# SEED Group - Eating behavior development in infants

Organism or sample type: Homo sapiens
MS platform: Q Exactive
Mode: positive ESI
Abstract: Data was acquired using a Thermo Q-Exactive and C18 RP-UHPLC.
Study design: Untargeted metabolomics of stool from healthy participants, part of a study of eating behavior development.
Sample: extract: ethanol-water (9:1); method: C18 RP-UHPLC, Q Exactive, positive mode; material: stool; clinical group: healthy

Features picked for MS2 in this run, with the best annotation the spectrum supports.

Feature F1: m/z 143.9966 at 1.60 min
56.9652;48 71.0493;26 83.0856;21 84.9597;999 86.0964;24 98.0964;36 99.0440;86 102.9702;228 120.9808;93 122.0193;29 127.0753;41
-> Unknown.

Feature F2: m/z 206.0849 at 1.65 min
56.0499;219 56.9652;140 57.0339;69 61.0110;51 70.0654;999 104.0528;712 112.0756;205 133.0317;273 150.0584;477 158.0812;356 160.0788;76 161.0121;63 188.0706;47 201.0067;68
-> Main product ions: 158.0812 C7H12NO3+, 150.0584 C5H12NO2S+, 104.0528 C4H10NS+, 70.0654 C4H8N+. Likely formula C8H15NO3S ([M+H]+, ion C8H16NO3S+).
Structure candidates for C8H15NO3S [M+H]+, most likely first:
  N-propanoyl-methionine, CCC(=O)NC(CCSC)C(=O)O (0.17)
  not listed (0.83)

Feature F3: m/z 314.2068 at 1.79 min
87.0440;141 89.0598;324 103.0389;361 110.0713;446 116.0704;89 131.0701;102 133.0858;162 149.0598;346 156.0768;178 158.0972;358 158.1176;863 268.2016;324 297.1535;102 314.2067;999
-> Fragment formulas: 158.1176 C8H16NO2+, 110.0713 C5H8N3+. Composition C15H28N3O4+; not identified further.

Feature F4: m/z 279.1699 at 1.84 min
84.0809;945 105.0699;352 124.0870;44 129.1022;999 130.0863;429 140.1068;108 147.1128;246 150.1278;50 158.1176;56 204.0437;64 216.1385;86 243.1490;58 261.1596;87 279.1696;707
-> Fragment formulas: 130.0863 C6H12NO2+, 129.1022 C6H13N2O+, 84.0809 C5H10N+. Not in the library, but it fragments like a known compound (NCCCCC(NC(=O)Cc1ccccc1)C(=O)O) offset by +14.0157 = +CH2. Likely C15H22N2O3, observed as [M+H]+. Probably one more CH2 (methylated form or homolog); the site is not known. The formula is firmer than the structure.

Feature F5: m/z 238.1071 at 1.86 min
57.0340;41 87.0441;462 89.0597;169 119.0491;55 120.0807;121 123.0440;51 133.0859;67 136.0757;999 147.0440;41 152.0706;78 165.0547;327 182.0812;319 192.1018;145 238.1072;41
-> [M+H]+ of C12H15NO4; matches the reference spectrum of C(Cc1ccc(O)cc1)(NC(=O)CC)C(=O)O.

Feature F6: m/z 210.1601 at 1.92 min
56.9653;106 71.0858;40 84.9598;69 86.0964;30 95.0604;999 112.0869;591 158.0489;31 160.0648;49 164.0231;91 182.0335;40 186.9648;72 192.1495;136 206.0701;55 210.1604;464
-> Main product ions: 192.1495 C11H18N3+, 112.0869 C5H10N3+, 95.0604 C5H7N2+, 71.0858 C5H11+. Likely formula C11H19N3O ([M+H]+, ion C11H20N3O+). Class: Fatty Acyls.

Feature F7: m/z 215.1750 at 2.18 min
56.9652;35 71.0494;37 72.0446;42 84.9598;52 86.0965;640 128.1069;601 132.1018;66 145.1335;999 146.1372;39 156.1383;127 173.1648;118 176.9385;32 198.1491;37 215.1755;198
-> Assigned ions: 145.1335 C7H17N2O+, 128.1069 C7H14NO+, 86.0965 C5H12N+. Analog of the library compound (CCC(=O)NCCCCCNC(C)=O); mass difference +14.0157, +CH2. Ion C11H23N2O2+, neutral C11H22N2O2. Probably one more CH2 (methylated form or homolog); the site is not known.

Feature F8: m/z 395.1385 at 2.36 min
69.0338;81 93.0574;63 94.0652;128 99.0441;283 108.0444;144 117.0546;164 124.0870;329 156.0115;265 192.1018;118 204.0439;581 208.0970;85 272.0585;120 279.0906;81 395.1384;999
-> Main product ions: 156.0115 C6H6NO2S+, 124.0870 C6H10N3+, 117.0546 C5H9O3+, 108.0444 C6H6NO+, 99.0441 C5H7O2+, 94.0652 C6H8N+. Likely formula C17H22N4O5S ([M+H]+, ion C17H23N4O5S+). Class: Benzene and substituted derivatives.
Structure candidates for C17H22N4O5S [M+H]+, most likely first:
  Cc1cc(C)nc(NS(=O)(=O)c2ccc(NC3CC(O)C(CO)O3)cc2)n1 (in silico) (0.17)
  not listed (0.83)

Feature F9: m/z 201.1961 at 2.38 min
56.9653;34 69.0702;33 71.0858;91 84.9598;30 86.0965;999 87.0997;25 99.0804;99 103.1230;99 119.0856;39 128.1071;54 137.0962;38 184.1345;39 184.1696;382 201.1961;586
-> Peaks explained: 184.1696 C11H22NO+, 128.1071 C7H14NO+, 103.1230 C5H15N2+, 99.0804 C6H11O+, 86.0965 C5H12N+, 71.0858 C5H11+. C11H24N2O, [M+H]+, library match (level 2). SMILES C(C)CCCC(=O)NCCCCCN

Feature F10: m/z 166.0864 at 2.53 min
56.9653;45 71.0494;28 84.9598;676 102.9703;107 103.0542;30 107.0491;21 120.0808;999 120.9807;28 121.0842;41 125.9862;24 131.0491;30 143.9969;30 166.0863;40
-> Composition C9H12NO2+; not identified further. May be an in-source fragment.

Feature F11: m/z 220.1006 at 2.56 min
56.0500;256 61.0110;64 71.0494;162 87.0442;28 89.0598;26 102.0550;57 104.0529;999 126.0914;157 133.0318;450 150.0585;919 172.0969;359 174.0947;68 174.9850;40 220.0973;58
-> Fragments: 172.0969 C8H14NO3+, 150.0585 C5H12NO2S+, 133.0318 C5H9O2S+, 104.0529 C4H10NS+. [M+H]+ of Met-C4:0 (C9H17NO3S); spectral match. CCCC(=O)NC(CCSC)C(=O)O

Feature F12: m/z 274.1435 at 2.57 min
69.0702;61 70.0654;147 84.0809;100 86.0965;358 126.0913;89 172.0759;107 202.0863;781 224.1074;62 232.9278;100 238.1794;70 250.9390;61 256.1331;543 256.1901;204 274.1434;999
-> Peaks explained: 256.1331 C16H18NO2+, 202.0863 C12H12NO2+. Likely formula C16H19NO3 ([M+H]+, ion C16H20NO3+).
Structure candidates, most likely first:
  Edulinine, COc1c(CC(O)C(C)(C)O)c(=O)n(C)c2ccccc12 as [M+H-H2O]+ (0.14)
  C=C(C)C(O)Cc1c(OC)c2ccccc2n(C)c1=O as [M+H]+ (0.10)
  COc1c2c(nc3c(C)cccc13)OC(C(C)(C)O)C2 as [M+H]+ (in silico) (0.05)
  COc1c(CC2OC2(C)C)c(=O)n(C)c2ccccc12 as [M+H]+ (0.04)
  not listed (0.67)

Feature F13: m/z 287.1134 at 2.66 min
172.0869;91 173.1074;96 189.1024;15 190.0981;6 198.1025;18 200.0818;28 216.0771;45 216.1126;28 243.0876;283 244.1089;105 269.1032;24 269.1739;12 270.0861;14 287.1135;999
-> Fragment formulas: 244.1089 C13H14N3O2+, 243.0876 C12H11N4O2+, 173.1074 C11H13N2+. Composition C14H15N4O3+; not identified further.

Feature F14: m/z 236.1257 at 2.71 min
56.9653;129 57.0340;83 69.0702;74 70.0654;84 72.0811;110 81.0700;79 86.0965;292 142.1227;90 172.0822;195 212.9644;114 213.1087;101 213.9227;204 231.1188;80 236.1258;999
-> Composition C11H19NNaO3+; not identified further. Another ion of the same compound would help confirm this.

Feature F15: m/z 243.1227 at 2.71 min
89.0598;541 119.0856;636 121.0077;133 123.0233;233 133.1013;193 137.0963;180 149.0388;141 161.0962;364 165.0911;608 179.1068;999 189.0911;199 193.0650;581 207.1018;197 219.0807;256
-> Assigned ions: 189.0911 C12H13O2+, 179.1068 C11H15O2+, 165.0911 C10H13O2+, 161.0962 C11H13O+, 119.0856 C9H11+, 89.0598 C4H9O2+. Composition C12H19O5+; not identified further.

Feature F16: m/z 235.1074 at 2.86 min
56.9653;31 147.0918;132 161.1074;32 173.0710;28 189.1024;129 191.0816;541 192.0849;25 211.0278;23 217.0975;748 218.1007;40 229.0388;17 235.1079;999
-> Composition C12H15N2O3+; not identified further.

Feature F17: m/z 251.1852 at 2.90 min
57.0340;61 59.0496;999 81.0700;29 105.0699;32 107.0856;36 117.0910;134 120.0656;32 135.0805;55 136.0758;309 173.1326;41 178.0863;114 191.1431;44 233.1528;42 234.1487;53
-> Fragment formulas: 117.0910 C6H13O2+, 59.0496 C3H7O+, 57.0340 C3H5O+. Likely formula C12H26O5 ([M+H]+, ion C12H27O5+).
Structure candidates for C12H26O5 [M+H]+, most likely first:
  Tetrapropylene glycol, CC(O)COC(C)COC(C)COC(C)CO (0.48)
  CC(O)COCC(C)OC(C)COCC(C)O (0.06)
  3-[3-[3-(3-hydroxypropoxy)propoxy]propoxy]propan-1-ol, OCCCOCCCOCCCOCCCO (0.05)
  CC(O)COC(C)COCC(C)OCC(C)O (0.03)
  not listed (0.38)

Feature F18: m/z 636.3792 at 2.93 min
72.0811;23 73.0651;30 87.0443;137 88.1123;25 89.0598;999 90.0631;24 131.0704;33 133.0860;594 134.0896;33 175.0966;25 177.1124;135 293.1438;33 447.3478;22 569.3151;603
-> Main product ions: 569.3151 C26H49O13+, 177.1124 C8H17O4+, 89.0598 C4H9O2+, 87.0443 C4H7O2+. Likely formula C27H54O15 ([M+NH4]+, ion C27H58NO15+).
Structure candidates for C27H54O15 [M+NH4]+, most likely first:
  O=C(O)CCOCCOCCOCCOCCOCCOCCOCCOCCOCCOCCOCCOCCO (0.18)
  COC(=O)COCCOCCOCCOCCOCCOCCOCCOCCOCCOCCOCCOCCO (0.13)
  O=COCCOCCOCCOCCOCCOCCOCCOCCOCCOCCOCCOCCOCCO (in silico) (0.05)
  not listed (0.64)

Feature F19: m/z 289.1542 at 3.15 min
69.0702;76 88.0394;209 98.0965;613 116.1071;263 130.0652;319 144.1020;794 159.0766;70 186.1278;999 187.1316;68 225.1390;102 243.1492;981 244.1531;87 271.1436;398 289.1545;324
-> Fragments: 243.1492 C15H19N2O+, 186.1278 C13H16N+, 144.1020 C7H14NO2+. Composition C16H21N2O3+; not identified further.

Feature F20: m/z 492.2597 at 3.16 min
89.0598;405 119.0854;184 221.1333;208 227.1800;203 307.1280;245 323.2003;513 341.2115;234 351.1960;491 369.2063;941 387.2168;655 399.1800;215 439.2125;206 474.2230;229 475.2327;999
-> Assigned ions: 475.2327 C26H35O8+, 369.2063 C23H29O4+. Likely formula C26H34O8 ([M+NH4]+, ion C26H38NO8+).

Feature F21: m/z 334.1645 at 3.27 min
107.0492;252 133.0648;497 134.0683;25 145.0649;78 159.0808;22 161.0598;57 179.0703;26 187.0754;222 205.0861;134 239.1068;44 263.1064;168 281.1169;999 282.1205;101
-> Main product ions: 281.1169 C18H17O3+, 133.0648 C9H9O+. Likely formula C18H20O5 ([M+NH4]+, ion C18H24NO5+).

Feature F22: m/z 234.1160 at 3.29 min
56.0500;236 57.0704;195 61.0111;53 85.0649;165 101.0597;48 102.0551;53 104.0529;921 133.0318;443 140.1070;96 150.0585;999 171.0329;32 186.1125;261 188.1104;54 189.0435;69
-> Fragment formulas: 150.0585 C5H12NO2S+, 104.0529 C4H10NS+. Likely formula C10H19NO3S ([M+H]+, ion C10H20NO3S+).

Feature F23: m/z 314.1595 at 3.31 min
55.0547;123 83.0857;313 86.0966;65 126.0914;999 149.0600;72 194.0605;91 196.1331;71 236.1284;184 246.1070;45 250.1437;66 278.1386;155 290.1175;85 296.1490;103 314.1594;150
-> Peaks explained: 126.0914 C7H12NO+, 83.0857 C6H11+. Composition C15H24NO6+; not identified further. Class: Carboxylic acids and derivatives.

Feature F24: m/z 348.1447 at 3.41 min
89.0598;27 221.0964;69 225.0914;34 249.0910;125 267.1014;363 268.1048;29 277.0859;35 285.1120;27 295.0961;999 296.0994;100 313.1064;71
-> Assigned ions: 313.1064 C18H17O5+, 295.0961 C18H15O4+, 267.1014 C17H15O3+, 249.0910 C17H13O2+. Likely formula C18H18O6 ([M+NH4]+, ion C18H22NO6+).
Structure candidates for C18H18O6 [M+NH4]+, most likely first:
  O=C(O)CCc1ccc(O)c(-c2cc(CCC(=O)O)ccc2O)c1 (0.09)
  2,2-bis(3-hydroxyphenyl)hexanedioic acid, O=C(O)CCCC(C(=O)O)(c1cccc(O)c1)c1cccc(O)c1 (0.04)
  O=C(O)CCc1cccc(O)c1-c1c(O)cccc1CCC(=O)O (in silico) (0.03)
  not listed (0.84)

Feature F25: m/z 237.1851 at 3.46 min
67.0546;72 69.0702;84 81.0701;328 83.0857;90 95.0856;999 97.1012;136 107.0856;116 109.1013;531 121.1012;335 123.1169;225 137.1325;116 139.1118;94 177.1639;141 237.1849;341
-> Main product ions: 121.1012 C9H13+, 109.1013 C8H13+, 95.0856 C7H11+. Likely formula C15H24O2 ([M+H]+, ion C15H25O2+).

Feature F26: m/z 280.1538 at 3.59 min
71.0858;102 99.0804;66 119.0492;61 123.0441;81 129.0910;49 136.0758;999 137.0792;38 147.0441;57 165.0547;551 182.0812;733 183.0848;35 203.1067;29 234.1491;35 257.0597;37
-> Fragment formulas: 182.0812 C9H12NO3+, 165.0547 C9H9O3+, 136.0758 C8H10NO+. [M+H]+ of C15H21NO4; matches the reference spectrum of CCCCCC(=O)NC(Cc1ccc(O)cc1)C(=O)O.

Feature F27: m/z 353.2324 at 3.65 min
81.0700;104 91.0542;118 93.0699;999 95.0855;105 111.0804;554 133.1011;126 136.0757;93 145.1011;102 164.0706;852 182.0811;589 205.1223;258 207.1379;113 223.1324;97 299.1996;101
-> Peaks explained: 205.1223 C13H17O2+, 111.0804 C7H11O+, 93.0699 C7H9+, 91.0542 C7H7+. Composition C20H33O5+; not identified further.

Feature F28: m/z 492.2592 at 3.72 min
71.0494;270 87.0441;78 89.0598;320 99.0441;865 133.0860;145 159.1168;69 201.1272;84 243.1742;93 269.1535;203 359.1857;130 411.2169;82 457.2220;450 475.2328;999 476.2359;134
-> Peaks explained: 475.2328 C26H35O8+, 457.2220 C26H33O7+, 99.0441 C5H7O2+, 89.0598 C4H9O2+. Likely formula C26H34O8 ([M+NH4]+, ion C26H38NO8+).

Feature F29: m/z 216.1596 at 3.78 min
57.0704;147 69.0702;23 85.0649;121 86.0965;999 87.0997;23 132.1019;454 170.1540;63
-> Fragments: 132.1019 C6H14NO2+, 86.0965 C5H12N+, 85.0649 C5H9O+, 57.0704 C4H9+. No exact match. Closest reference: Leu-C7:0, CCCCCCC(=O)NC(CC(C)C)C(=O)O ([M+H]+ 244.1907), shifted by -28.0313 (-C2H4). So [M+H]+ of C11H21NO3.

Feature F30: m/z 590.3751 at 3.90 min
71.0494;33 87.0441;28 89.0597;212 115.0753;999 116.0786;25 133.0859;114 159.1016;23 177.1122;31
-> Likely formula C26H52O13 ([M+NH4]+, ion C26H56NO13+).
Structure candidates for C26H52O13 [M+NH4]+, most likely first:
  CCCC(=O)OCCOCCOCCOCCOCCOCCOCCOCCOCCOCCOCCO (0.34)
  C=COCCOCCOCCOCCOCCOCCOCCOCCOCCOCCOCCOCCO (0.09)
  CC(C)C(=O)OCCOCCOCCOCCOCCOCCOCCOCCOCCOCCOCCO (in silico) (0.04)
  not listed (0.53)

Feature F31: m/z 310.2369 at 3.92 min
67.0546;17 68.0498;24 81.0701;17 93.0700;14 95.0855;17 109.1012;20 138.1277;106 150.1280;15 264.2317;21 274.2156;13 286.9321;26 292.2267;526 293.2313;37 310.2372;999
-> Fragment formulas: 292.2267 C18H30NO2+, 138.1277 C9H16N+, 68.0498 C4H6N+. Composition C18H32NO3+; not identified further.

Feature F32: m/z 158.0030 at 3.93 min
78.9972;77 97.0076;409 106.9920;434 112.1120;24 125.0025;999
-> No confident match or formula.

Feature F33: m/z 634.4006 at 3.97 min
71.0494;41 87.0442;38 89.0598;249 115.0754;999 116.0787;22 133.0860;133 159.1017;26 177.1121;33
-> Fragment formulas: 115.0754 C6H11O2+, 89.0598 C4H9O2+. Likely formula C28H56O14 ([M+NH4]+, ion C28H60NO14+).
Structure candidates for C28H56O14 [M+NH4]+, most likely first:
  CCCC(=O)OCCOCCOCCOCCOCCOCCOCCOCCOCCOCCOCCOCCO (0.28)
  O=C(O)CCCCCOCCOCCOCCOCCOCCOCCOCCOCCOCCOCCOCCO (in silico) (0.04)
  not listed (0.68)
